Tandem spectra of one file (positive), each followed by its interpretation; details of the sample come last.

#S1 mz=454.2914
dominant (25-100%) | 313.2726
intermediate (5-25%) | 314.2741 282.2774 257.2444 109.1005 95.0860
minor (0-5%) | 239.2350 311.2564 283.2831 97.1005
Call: Lipid: LPE 16:0 (C21H44NO7P, [M+H]+). The spectrum gives chain length, not branching or attachment site. RT = 6.6 min.
Peaks:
- 95.0860 C7H11+
- 109.1005 C8H13+
- 282.2774 C18H36NO+
- 313.2726 C19H37O3+

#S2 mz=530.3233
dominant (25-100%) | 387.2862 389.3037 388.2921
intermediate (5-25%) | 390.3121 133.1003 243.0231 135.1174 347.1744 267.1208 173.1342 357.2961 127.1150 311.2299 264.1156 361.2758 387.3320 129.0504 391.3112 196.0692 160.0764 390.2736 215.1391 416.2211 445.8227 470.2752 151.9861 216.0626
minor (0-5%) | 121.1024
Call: lysophosphatidylethanolamine; LPE 22:4; C27H48NO7P; [M+H]+. Double-bond position and branching are not determined. RT = 6.6 min.
Peaks:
- 133.1003 C10H13+
- 135.1174 C10H15+
- 216.0626 C5H15NO6P+
- 389.3037 C25H41O3+
- 390.3121 C21H45NO3P+

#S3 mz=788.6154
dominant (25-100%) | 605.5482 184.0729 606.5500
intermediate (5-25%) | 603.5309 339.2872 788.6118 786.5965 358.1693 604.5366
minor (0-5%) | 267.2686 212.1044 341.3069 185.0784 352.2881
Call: Lipid: PC 36:1 (C44H86NO8P, [M+H]+). RT = 6.4 min.
Peaks:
- 339.2872 C21H39O3+
- 603.5309 C39H71O4+
- 605.5482 C39H73O4+
- 788.6118 C44H87NO8P+ precursor

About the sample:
Species: Homo sapiens
Instrument: maXis
Extract: ethyl acetate and methanol
Method: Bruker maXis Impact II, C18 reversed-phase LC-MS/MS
Material: sputum
Clinical group: cystic fibrosis
Dataset: Longitudinal CF Sputum Samples
